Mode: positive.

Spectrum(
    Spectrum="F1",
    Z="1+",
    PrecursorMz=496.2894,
    peaks=[(460.2696, 100, "C26H38NO6+ loss of 2 H2O"), (252.1590, 66, "C14H22NO3+"), (270.1694, 59, "C14H24NO4+"), (478.2792, 50, "C26H40NO7+ loss of H2O"), (496.2839, 46), (182.0811, 45, "C9H12NO3+"), (282.1694, 30, "C15H24NO4+"), (428.2422, 28, "C25H34NO5+ loss of CH8O3"), (446.2563, 28), (300.1819, 18), (95.0858, 14, "C7H11+"), (93.0702, 13, "C7H9+"), (121.1016, 13, "C9H13+"), (133.1011, 12, "C10H13+"), (461.2735, 7), (237.1357, 7), (81.0703, 6, "C6H9+"), (264.1605, 6, "C15H22NO3+"), (131.0856, 6, "C10H11+"), (119.0857, 6, "C9H11+"), (107.0856, 5, "C8H11+"), (149.0966, 4, "C10H13O+"), (184.0969, 4, "C9H14NO3+"), (104.0709, 4, "C4H10NO2+"), (105.0698, 4), (196.0984, 4), (124.0767, 4), (91.0543, 4), (398.1038, 4), (164.0705, 3), (447.2538, 3), (122.0822, 3), (145.1008, 3), (433.2373, 3), (234.1860, 3), (195.9050, 3)]
)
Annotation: The ion is C26H42NO8+. Retention time: 177 s.

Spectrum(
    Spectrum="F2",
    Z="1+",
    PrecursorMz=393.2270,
    peaks=[(111.0441, 100, "C6H7O2+"), (179.1065, 63, "C11H15O2+"), (131.0855, 61, "C10H11+"), (325.1795, 57, "C21H25O3+ loss of CH8O3"), (107.0856, 51, "C8H11+"), (93.0699, 48, "C7H9+"), (149.0962, 45, "C10H13O+"), (145.1013, 42, "C11H13+"), (121.1013, 42, "C9H13+"), (105.0698, 40, "C8H9+"), (147.0801, 39, "C10H11O+"), (133.1012, 38, "C10H13+"), (81.0700, 37, "C6H9+"), (297.1842, 36, "C20H25O2+ loss of C2H8O4"), (165.0910, 36, "C10H13O2+"), (119.0855, 36, "C9H11+"), (79.0544, 34, "C6H7+"), (167.1067, 31, "C10H15O2+"), (177.0912, 31, "C11H13O2+"), (95.0855, 29, "C7H11+"), (153.0913, 25, "C9H13O2+"), (135.0803, 24, "C9H11O+"), (197.1170, 24, "C11H17O3+ loss of C11H16O3"), (159.0805, 24, "C11H11O+"), (125.0598, 22, "C7H9O2+"), (195.1014, 22, "C11H15O3+ loss of C11H18O3"), (109.1013, 19, "C8H13+"), (151.0756, 19, "C9H11O2+"), (91.0542, 19, "C7H7+"), (161.0966, 18, "C11H13O+"), (159.1169, 16, "C12H15+"), (191.1064, 16, "C12H15O2+"), (173.0959, 16, "C12H13O+"), (67.0545, 16, "C5H7+"), (69.0702, 15, "C5H9+"), (149.0236, 14, "C8H5O3+")]
)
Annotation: The ion is C22H33O6+. Retention time: 184 s.

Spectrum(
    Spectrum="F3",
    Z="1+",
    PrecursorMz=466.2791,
    peaks=[(430.2586, 100, "C25H36NO5+ loss of 2 H2O"), (412.2481, 93, "C25H34NO4+ loss of 3 H2O"), (448.2681, 45, "C25H38NO6+ loss of H2O"), (151.0753, 33, "C9H11O2+"), (204.0326, 29), (135.0805, 28, "C9H11O+"), (133.1013, 24, "C10H13+"), (260.0950, 22), (182.0813, 20, "C9H12NO3+"), (161.0956, 20, "C11H13O+"), (95.0855, 18, "C7H11+"), (286.1093, 17), (93.0698, 16, "C7H9+"), (147.1167, 16, "C11H15+"), (81.0701, 16, "C6H9+"), (107.0854, 14, "C8H11+"), (138.0222, 14), (282.1696, 13, "C15H24NO4+ loss of C10H16O3"), (147.0802, 13, "C10H11O+"), (119.0856, 12, "C9H11+"), (107.0491, 12, "C7H7O+"), (105.0699, 12, "C8H9+"), (274.1106, 11), (109.1012, 11, "C8H13+"), (413.2504, 11), (300.1801, 10, "C15H26NO5+ loss of C10H14O2"), (232.0641, 10), (190.0170, 10), (121.0648, 9, "C8H9O+"), (104.0708, 9, "C4H10NO2+"), (121.1013, 9, "C9H13+"), (431.2636, 9), (131.0854, 9, "C10H11+"), (394.2370, 8, "C25H32NO3+ loss of H8O4"), (145.1010, 8, "C11H13+"), (175.1117, 8, "C12H15O+")]
)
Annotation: The ion is C25H40NO7+. Retention time: 184 s.

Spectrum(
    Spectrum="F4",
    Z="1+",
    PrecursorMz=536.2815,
    peaks=[(536.2835, 100, "precursor"), (322.1624, 80, "C15H25NNaO5+"), (292.1511, 38, "C14H23NNaO4+"), (518.2709, 37, "C26H41NNaO8+ loss of H2O"), (223.0820, 24, "C8H15O7+"), (460.2670, 19, "C24H39NNaO6+ loss of C2H4O3"), (504.2563, 13, "C25H39NNaO8+ loss of CH4O"), (236.0893, 12, "C10H15NNaO4+"), (252.1592, 11, "C14H22NO3+"), (323.1668, 9), (304.1515, 9, "C15H23NNaO4+"), (282.1719, 6), (501.2972, 5), (182.0813, 5, "C9H12NO3+"), (458.2524, 4), (519.2748, 4), (270.1700, 4, "C14H24NO4+"), (249.1098, 4, "C12H18NaO4+"), (291.1421, 3, "C11H24NaO7+"), (264.1216, 3, "C12H19NNaO4+"), (135.0801, 3), (95.0856, 3), (308.1467, 3), (336.1775, 3), (222.1484, 3), (334.1610, 3), (136.0756, 3), (122.0597, 3), (268.1562, 3), (93.0699, 2), (235.7700, 2), (89.0595, 2), (168.1727, 2), (171.0457, 2), (84.0810, 2), (206.1526, 2)]
)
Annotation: C26H43NNaO9+; most likely C26H43NO9 as [M+Na]+. No structure assigned. Retention time: 175 s.

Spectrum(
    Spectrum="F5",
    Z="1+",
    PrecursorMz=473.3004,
    peaks=[(409.2846, 100, "C26H37N2O2+ loss of CH2O2 + H2O"), (455.2900, 85, "C27H39N2O4+ loss of H2O"), (232.1693, 80, "C15H22NO+"), (427.2953, 73, "C26H39N2O3+ loss of CH2O2"), (473.3012, 66, "precursor"), (262.1795, 36, "C16H24NO2+"), (84.0808, 33, "C5H10N+"), (230.1537, 22, "C15H20NO+"), (260.1640, 19, "C16H22NO2+"), (162.0911, 17, "C10H12NO+"), (135.0803, 17, "C9H11O+"), (150.0913, 16, "C9H12NO+"), (442.2200, 15), (164.1067, 14, "C10H14NO+"), (410.2892, 13), (176.1068, 12, "C11H14NO+"), (244.1694, 12, "C16H22NO+"), (456.2939, 12), (428.2988, 11), (149.0961, 9, "C10H13O+"), (276.1207, 8), (178.1227, 7, "C11H16NO+"), (190.1226, 7, "C12H16NO+"), (381.2896, 7, "C25H37N2O+ loss of C2H4O4"), (152.1066, 7, "C9H14NO+"), (218.1531, 6, "C14H20NO+"), (456.2353, 6), (246.1085, 6), (166.1228, 6, "C10H16NO+"), (121.1012, 6, "C9H13+"), (180.1388, 6, "C11H18NO+"), (95.0854, 5, "C7H11+"), (133.1011, 5, "C10H13+"), (161.0962, 5, "C11H13O+"), (437.2805, 5, "C27H37N2O3+ loss of 2 H2O"), (258.1848, 5, "C17H24NO+")]
)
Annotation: C27H41N2O5+; most likely C27H40N2O5 as [M+H]+. No structure assigned. Retention time: 179 s.

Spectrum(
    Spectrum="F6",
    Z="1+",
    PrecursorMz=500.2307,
    peaks=[(274.1105, 100, "C12H20NO4S+"), (304.1204, 73, "C13H22NO5S+ loss of C11H16O3"), (204.0325, 48, "C7H10NO4S+"), (135.0802, 36, "C9H11O+"), (286.1099, 21, "C13H20NO4S+"), (450.1938, 21, "C23H32NO6S+ loss of CH6O2"), (404.1884, 18, "C22H30NO4S+ loss of C2H8O4"), (121.1012, 17, "C9H13+"), (138.0218, 15, "C3H8NO3S+"), (260.0954, 14, "C11H18NO4S+"), (145.1008, 13, "C11H13+"), (95.0854, 9, "C7H11+"), (131.0855, 8, "C10H11+"), (70.0654, 8, "C4H8N+"), (105.0699, 8, "C8H9+"), (432.1846, 7, "C23H30NO5S+ loss of CH8O3"), (107.0852, 7, "C8H11+"), (190.0164, 7, "C6H8NO4S+"), (232.0635, 7, "C9H14NO4S+"), (67.0545, 6, "C5H7+"), (422.1991, 6, "C22H32NO5S+ loss of C2H6O3"), (133.1015, 6, "C10H13+"), (122.0809, 6, "C4H12NO3+"), (412.4644, 6), (482.2253, 5), (447.3437, 5), (126.0222, 5, "C2H8NO3S+"), (109.1012, 5, "C8H13+"), (467.2026, 5), (176.0371, 5, "C6H10NO3S+"), (276.1263, 5, "C12H22NO4S+"), (93.0698, 5, "C7H9+"), (79.0541, 4, "C6H7+"), (284.0943, 4, "C13H18NO4S+"), (192.0326, 4, "C6H10NO4S+"), (87.0441, 4, "C4H7O2+")]
)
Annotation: The ion is C24H38NO8S+. Retention time: 178 s.

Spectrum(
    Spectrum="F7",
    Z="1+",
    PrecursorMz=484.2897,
    peaks=[(402.2640, 100, "C24H36NO4+ loss of CH6O4"), (448.2693, 77, "C25H38NO6+ loss of 2 H2O"), (135.0804, 64, "C9H11O+"), (178.0711, 34, "C6H12NO5+"), (316.1753, 34, "C15H26NO6+ loss of C10H16O2"), (132.0654, 33, "C5H10NO3+"), (466.2805, 29, "C25H40NO7+ loss of H2O"), (404.2802, 28, "C24H38NO4+ loss of CH4O4"), (104.0705, 25, "C4H10NO2+"), (484.2928, 25, "precursor"), (107.0492, 23, "C7H7O+"), (270.1703, 20, "C14H24NO4+"), (122.0812, 17, "C4H12NO3+"), (144.0659, 15, "C6H10NO3+"), (430.2590, 14, "C25H36NO5+ loss of 3 H2O"), (81.0340, 14, "C5H5O+"), (449.2738, 13), (95.0857, 12, "C7H11+"), (403.2688, 11), (121.0653, 10, "C8H9O+"), (420.2737, 10, "C24H38NO5+ loss of CH2O2 + H2O"), (160.0609, 9, "C6H10NO4+"), (93.0702, 9, "C7H9+"), (158.0818, 9, "C7H12NO3+"), (149.0968, 8, "C10H13O+"), (161.0963, 8, "C11H13O+"), (107.0851, 6, "C8H11+"), (163.1124, 5, "C11H15O+"), (81.0701, 5, "C6H9+"), (121.1011, 5, "C9H13+"), (88.0395, 5, "C3H6NO2+"), (172.0969, 5, "C8H14NO3+"), (182.0818, 5, "C9H12NO3+"), (298.1644, 4, "C15H24NO5+ loss of C10H18O3"), (184.0974, 4, "C9H14NO3+"), (95.0495, 4, "C6H7O+")]
)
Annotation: The ion is C25H42NO8+. Retention time: 180 s.

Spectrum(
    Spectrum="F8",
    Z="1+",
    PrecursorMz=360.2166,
    peaks=[(296.2004, 100, "C20H26NO+ loss of CH2O2 + H2O"), (131.0858, 89, "C10H11+"), (166.1226, 85, "C10H16NO+ loss of C11H14O3"), (96.0442, 71, "C5H6NO+"), (342.2058, 70, "C21H28NO3+ loss of H2O"), (196.1330, 69, "C11H18NO2+ loss of C10H12O2"), (324.1956, 56, "C21H26NO2+ loss of 2 H2O"), (95.0855, 50, "C7H11+"), (145.1011, 45, "C11H13+"), (107.0854, 44, "C8H11+"), (93.0698, 40, "C7H9+"), (124.0757, 38, "C7H10NO+"), (111.0438, 35, "C6H7O2+"), (152.1068, 33, "C9H14NO+"), (105.0697, 32, "C8H9+"), (121.1010, 32, "C9H13+"), (119.0853, 31, "C9H11+"), (110.0599, 28, "C6H8NO+"), (133.1009, 28, "C10H13+"), (135.0802, 27, "C9H11O+"), (81.0699, 25, "C6H9+"), (81.0335, 25, "C5H5O+"), (121.0646, 25, "C8H9O+"), (91.0544, 21, "C7H7+"), (360.2146, 16, "precursor"), (149.0962, 15, "C10H13O+"), (178.1225, 15, "C11H16NO+ loss of C10H14O3"), (177.0912, 14, "C11H13O2+ loss of C10H17NO2"), (123.1164, 14, "C9H15+"), (79.0544, 14, "C6H7+"), (107.0493, 13, "C7H7O+"), (147.0804, 13, "C10H11O+"), (159.1170, 13, "C12H15+"), (194.1178, 12, "C11H16NO2+ loss of C10H14O2"), (153.0907, 12, "C9H13O2+"), (164.1065, 12, "C10H14NO+ loss of C11H16O3")]
)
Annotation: The ion is C21H30NO4+. Retention time: 174 s.

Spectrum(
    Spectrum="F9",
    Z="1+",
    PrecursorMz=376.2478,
    peaks=[(110.0600, 100, "C6H8NO+"), (358.2374, 71, "C22H32NO3+ loss of H2O"), (376.2484, 43, "precursor"), (111.0440, 24, "C6H7O2+"), (95.0855, 20, "C7H11+"), (166.1226, 17, "C10H16NO+"), (96.0444, 16, "C5H6NO+"), (210.1488, 16, "C12H20NO2+ loss of C10H14O2"), (196.1331, 14, "C11H18NO2+ loss of C11H16O2"), (165.1148, 14, "C10H15NO+•"), (178.1227, 11, "C11H16NO+ loss of C11H18O3"), (164.1070, 11, "C10H14NO+"), (133.1011, 11, "C10H13+"), (180.1383, 11, "C11H18NO+ loss of C11H16O3"), (107.0855, 10, "C8H11+"), (359.2412, 10), (124.0757, 10, "C7H10NO+"), (152.1067, 9, "C9H14NO+"), (344.2220, 9, "C21H30NO3+ loss of CH4O"), (93.0699, 8, "C7H9+"), (192.1382, 7, "C12H18NO+ loss of C10H16O3"), (81.0701, 7, "C6H9+"), (136.0759, 7, "C8H10NO+"), (109.1011, 6, "C8H13+"), (197.1171, 6, "C11H17O3+ loss of C11H17NO"), (105.0698, 6, "C8H9+"), (121.1013, 6, "C9H13+"), (119.0856, 6, "C9H11+"), (167.1068, 6, "C10H15O2+"), (161.0963, 5, "C11H13O+"), (150.0914, 5, "C9H12NO+"), (79.0543, 4, "C6H7+"), (326.2106, 4, "C21H28NO2+ loss of CH6O2"), (194.1179, 4), (98.0598, 4), (179.1072, 4)]
)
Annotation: The ion is C22H34NO4+. Retention time: 180 s.

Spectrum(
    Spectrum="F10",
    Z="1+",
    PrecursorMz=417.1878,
    peaks=[(417.1872, 100, "precursor"), (235.0939, 39, "C11H16NaO4+ loss of C10H14O3"), (89.0598, 11, "C4H9O2+"), (73.0286, 10, "C3H5O2+"), (133.0861, 9, "C6H13O3+"), (398.2870, 9), (370.2379, 4), (399.2916, 4), (177.1113, 3, "C8H17O4+"), (236.0971, 3), (121.1007, 3, "C9H13+"), (399.1770, 3, "C21H28NaO6+ loss of H2O"), (371.2339, 2), (95.0853, 2, "C7H11+"), (135.0801, 2, "C9H11O+"), (219.0989, 2, "C11H16NaO3+ loss of C10H14O4"), (93.0699, 1), (149.0962, 1), (370.2921, 1), (384.2129, 1), (398.2355, 1), (107.0853, 1), (81.0699, 1), (192.1371, 1), (134.0891, 1), (385.2058, 1), (271.0848, 1), (205.0848, 1), (67.0546, 1), (178.1210, 1), (109.1009, 1), (69.0701, 1), (119.0859, 1), (353.2701, 1), (253.0730, 1), (90.0632, 1)]
)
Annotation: The ion is C21H30NaO7+. Retention time: 185 s.

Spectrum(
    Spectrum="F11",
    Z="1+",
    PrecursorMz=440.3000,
    peaks=[(404.2793, 100, "C24H38NO4+ loss of 2 H2O"), (422.2899, 46, "C24H40NO5+ loss of H2O"), (135.0802, 15, "C9H11O+"), (272.1850, 14, "C14H26NO4+ loss of C10H16O2"), (158.0811, 13, "C7H12NO3+"), (405.2827, 12), (440.3005, 8, "precursor"), (81.0336, 7, "C5H5O+"), (132.0654, 7, "C5H10NO3+"), (254.1745, 6, "C14H24NO3+ loss of C10H18O3"), (107.0491, 5, "C7H7O+"), (104.0706, 5, "C4H10NO2+"), (423.2920, 5), (133.1011, 4, "C10H13+"), (95.0854, 4, "C7H11+"), (386.2685, 4, "C24H36NO3+ loss of 3 H2O"), (81.0701, 4, "C6H9+"), (86.0600, 4), (95.0490, 4), (94.0650, 4), (93.0697, 4), (149.0959, 3), (145.1010, 3), (109.1011, 3), (338.2469, 3), (121.1010, 3), (105.0700, 3), (107.0854, 2), (163.1116, 2), (119.0852, 2), (206.1538, 2), (147.0803, 2), (131.0856, 2), (134.0812, 2), (56.0499, 2), (161.0956, 2)]
)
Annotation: C24H42NO6+; most likely C24H41NO6 as [M+H]+. No structure assigned. Retention time: 189 s.

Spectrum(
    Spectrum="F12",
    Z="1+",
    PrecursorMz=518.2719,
    peaks=[(518.2722, 100, "precursor"), (292.1512, 35, "C14H23NNaO4+"), (322.1620, 17, "C15H25NNaO5+ loss of C11H16O3"), (249.1094, 15, "C12H18NaO4+"), (304.1510, 3, "C15H23NNaO4+"), (500.2609, 2, "C26H39NNaO7+ loss of H2O"), (293.1548, 2), (128.0706, 1, "C6H10NO2+"), (274.1402, 1), (82.0652, 1), (323.1648, 1), (250.1124, 1), (437.2793, 1)]
)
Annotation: C26H41NNaO8+; most likely C26H41NO8 as [M+Na]+. No structure assigned. Retention time: 187 s.

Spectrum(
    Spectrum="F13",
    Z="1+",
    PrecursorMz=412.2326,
    peaks=[(165.0910, 100, "C10H13O2+"), (149.0958, 29, "C10H13O+"), (121.1011, 26, "C9H13+"), (177.0911, 22, "C11H13O2+"), (147.0803, 21, "C10H11O+"), (183.1017, 18, "C10H15O3+"), (341.1734, 18, "C21H25O4+ loss of H9NO3"), (195.1016, 18, "C11H15O3+"), (93.0698, 15, "C7H9+"), (81.0700, 13, "C6H9+"), (119.0856, 12, "C9H11+"), (95.0855, 12, "C7H11+"), (133.1009, 11, "C10H13+"), (109.1012, 9, "C8H13+"), (135.0804, 9, "C9H11O+"), (131.0854, 9, "C10H11+"), (123.0441, 8, "C7H7O2+"), (111.0802, 8, "C7H11O+"), (91.0542, 8, "C7H7+"), (105.0698, 7, "C8H9+"), (137.0965, 7, "C9H13O+"), (295.1685, 7, "C20H23O2+ loss of CH11NO5"), (107.0855, 7, "C8H11+"), (323.1628, 6, "C21H23O3+ loss of H11NO4"), (359.1865, 6, "C21H27O5+ loss of 2 H2O + NH3"), (213.1127, 6, "C11H17O4+ loss of C10H17NO3"), (125.0598, 6, "C7H9O2+"), (79.0544, 4), (166.0952, 3), (107.0490, 3), (151.0756, 3), (147.1169, 3), (167.1070, 3), (159.0808, 3), (123.1167, 3), (313.1801, 3)]
)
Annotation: C21H34NO7+; most likely C21H30O7 as [M+NH4]+. No structure assigned. Retention time: 181 s.

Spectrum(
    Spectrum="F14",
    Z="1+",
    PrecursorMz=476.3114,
    peaks=[(441.2740, 100, "C26H37N2O4+ loss of H2O + NH3"), (293.1850, 57, "C16H25N2O3+ loss of C10H17NO2"), (89.0597, 48), (263.1748, 47, "C15H23N2O2+"), (165.0909, 41, "C10H13O2+"), (309.2273, 39), (133.0857, 29), (95.0857, 26, "C7H11+"), (193.0969, 24, "C10H13N2O2+"), (93.0699, 20, "C7H9+"), (121.1010, 20, "C9H13+"), (398.2697, 19, "C25H36NO3+ loss of CH6N2O2"), (250.1801, 19, "C15H24NO2+"), (150.0910, 18, "C9H12NO+"), (275.1753, 18, "C16H23N2O2+"), (249.1588, 17, "C14H21N2O2+"), (107.0853, 17, "C8H11+"), (135.0805, 17, "C9H11O+"), (415.2957, 17, "C25H39N2O3+ loss of CH3NO2"), (457.2999, 16), (133.1012, 16, "C10H13+"), (98.0599, 16, "C5H8NO+"), (459.2803, 15), (81.0699, 14, "C6H9+"), (231.1852, 14, "C15H23N2+"), (119.0856, 14, "C9H11+"), (147.0802, 13, "C10H11O+"), (195.1016, 13, "C11H15O3+"), (183.1012, 13, "C10H15O3+"), (442.2781, 12), (87.0440, 12, "C4H7O2+"), (440.2914, 12, "C26H38N3O3+ loss of 2 H2O"), (149.0959, 12, "C10H13O+"), (109.1010, 12, "C8H13+"), (447.3470, 11), (161.0954, 10, "C11H13O+")]
)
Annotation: The ion is C26H42N3O5+. Retention time: 178 s.

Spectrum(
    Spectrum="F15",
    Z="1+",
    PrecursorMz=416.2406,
    peaks=[(416.2399, 100, "precursor"), (89.0597, 46), (384.2142, 32, "C21H31NNaO4+ loss of CH4O"), (188.1045, 28, "C10H15NNaO+"), (133.0859, 26), (251.1255, 16, "C12H20NaO4+ loss of C10H15NO"), (73.0286, 15, "C3H5O2+"), (356.2194, 15, "C20H31NNaO3+ loss of C2H4O2"), (219.0994, 13, "C11H16NaO3+ loss of C11H19NO2"), (218.1151, 11, "C11H17NNaO2+ loss of C11H18O3"), (177.1121, 5), (252.0910, 5), (371.2299, 5), (385.2130, 4), (87.0441, 4, "C4H7O2+"), (398.2311, 4, "C22H33NNaO4+ loss of H2O"), (370.2367, 3, "C21H33NNaO3+ loss of CH2O2"), (70.0653, 2), (357.2202, 2), (135.0801, 2), (90.0630, 2), (93.0699, 1), (81.0699, 1), (134.0893, 1), (107.0856, 1), (84.0808, 1), (95.0855, 1), (149.0961, 1), (252.1306, 1), (189.1070, 1), (83.0497, 1), (69.0701, 1), (95.0490, 1), (107.0706, 1), (250.0731, 1), (121.1014, 1)]
)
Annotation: C22H35NNaO5+; most likely C22H35NO5 as [M+Na]+. No structure assigned. Retention time: 175 s.

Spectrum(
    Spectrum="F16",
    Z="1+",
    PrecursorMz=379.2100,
    peaks=[(165.0910, 100, "C10H13O2+"), (167.1066, 99, "C10H15O2+"), (197.1172, 60, "C11H17O3+ loss of C10H14O3"), (107.0854, 46, "C8H11+"), (121.1011, 44, "C9H13+"), (131.0854, 38, "C10H11+"), (93.0701, 38, "C7H9+"), (81.0698, 37, "C6H9+"), (325.1786, 35, "C21H25O3+ loss of 3 H2O"), (109.1011, 35, "C8H13+"), (147.0804, 35, "C10H11O+"), (111.0441, 32, "C6H7O2+"), (149.0956, 32, "C10H13O+"), (195.1016, 31, "C11H15O3+ loss of C10H16O3"), (119.0852, 31, "C9H11+"), (133.1009, 30, "C10H13+"), (177.0909, 28, "C11H13O2+"), (105.0701, 27, "C8H9+"), (297.1837, 25, "C20H25O2+ loss of CH6O4"), (95.0855, 24, "C7H11+"), (79.0542, 22, "C6H7+"), (125.0596, 21, "C7H9O2+"), (145.1011, 21, "C11H13+"), (153.0910, 21, "C9H13O2+"), (135.0803, 20, "C9H11O+"), (151.0753, 19, "C9H11O2+"), (196.1333, 19), (179.1065, 17, "C11H15O2+"), (343.1911, 17, "C21H27O4+ loss of 2 H2O"), (91.0543, 15, "C7H7+"), (173.0960, 15, "C12H13O+"), (67.0545, 14, "C5H7+"), (161.0958, 14, "C11H13O+"), (159.1167, 13, "C12H15+"), (123.0438, 13, "C7H7O2+"), (109.0649, 12, "C7H9O+")]
)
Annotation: Tentative composition C21H31O6+. Retention time: 185 s.

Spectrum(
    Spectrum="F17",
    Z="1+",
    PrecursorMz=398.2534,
    peaks=[(135.0803, 100, "C9H11O+"), (89.0597, 49), (73.0287, 48, "C3H5O2+"), (318.2058, 35, "C19H28NO3+ loss of C2H8O3"), (362.2325, 34, "C21H32NO4+ loss of 2 H2O"), (107.0491, 27, "C7H7O+"), (230.1384, 27, "C11H20NO4+ loss of C10H16O2"), (168.1019, 27, "C9H14NO2+"), (133.0862, 23), (380.2430, 23, "C21H34NO5+ loss of H2O"), (316.2269, 19, "C20H30NO2+ loss of CH6O4"), (274.2162, 18, "C18H28NO+ loss of C3H8O5"), (81.0699, 17, "C6H9+"), (200.1283, 17, "C10H18NO3+ loss of C11H18O3"), (95.0855, 17, "C7H11+"), (186.1128, 16, "C9H16NO3+"), (81.0336, 16, "C5H5O+"), (161.0961, 15, "C11H13O+"), (147.0802, 14, "C10H11O+"), (119.0853, 14, "C9H11+"), (109.1009, 14, "C8H13+"), (107.0855, 13, "C8H11+"), (133.1014, 13, "C10H13+"), (131.0854, 13, "C10H11+"), (121.1012, 12, "C9H13+"), (163.1119, 12, "C11H15O+"), (156.1021, 12, "C8H14NO2+"), (87.0442, 12, "C4H7O2+"), (142.0861, 11, "C7H12NO2+"), (100.0392, 11, "C4H6NO2+"), (336.2162, 10, "C19H30NO4+ loss of C2H6O2"), (93.0698, 10, "C7H9+"), (272.2004, 10, "C18H26NO+ loss of C3H10O5"), (345.2052, 10, "C21H29O4+ loss of 2 H2O + NH3"), (145.1009, 9, "C11H13+"), (121.0646, 6, "C8H9O+")]
)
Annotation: The ion is C21H36NO6+. Retention time: 175 s.

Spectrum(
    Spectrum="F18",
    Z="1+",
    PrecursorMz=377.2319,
    peaks=[(111.0440, 100, "C6H7O2+"), (107.0855, 47, "C8H11+"), (133.1012, 44, "C10H13+"), (81.0700, 37, "C6H9+"), (93.0699, 37, "C7H9+"), (149.0963, 36, "C10H13O+"), (105.0698, 34, "C8H9+"), (95.0854, 33, "C7H11+"), (119.0855, 29, "C9H11+"), (121.1012, 27, "C9H13+"), (79.0544, 22, "C6H7+"), (161.0957, 22, "C11H13O+"), (131.0855, 19, "C10H11+"), (197.1177, 18, "C11H17O3+ loss of C11H16O2"), (91.0541, 17, "C7H7+"), (135.0801, 17, "C9H11O+"), (69.0701, 15, "C5H9+"), (179.1059, 14, "C11H15O2+ loss of C11H18O3"), (145.1009, 13, "C11H13+"), (167.1069, 13, "C10H15O2+"), (109.1010, 12, "C8H13+"), (67.0546, 12, "C5H7+"), (147.0804, 11, "C10H11O+"), (153.0911, 11, "C9H13O2+"), (107.0490, 11, "C7H7O+"), (125.0595, 10, "C7H9O2+"), (95.0495, 10, "C6H7O+"), (110.0604, 9), (123.1171, 8, "C9H15+"), (359.2249, 8), (81.0339, 8, "C5H5O+"), (159.1172, 8, "C12H15+"), (171.1177, 7, "C13H15+"), (139.0759, 7, "C8H11O2+"), (166.1231, 7), (55.0549, 7, "C4H7+")]
)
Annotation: The ion is C22H33O5+. Retention time: 187 s.

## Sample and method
Source given for the study: environmental samples
Instrument: Q Exactive
Preparation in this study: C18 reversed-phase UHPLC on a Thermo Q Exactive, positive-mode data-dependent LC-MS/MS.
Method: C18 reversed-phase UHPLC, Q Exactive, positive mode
Title: EMP 500 Metabolomics
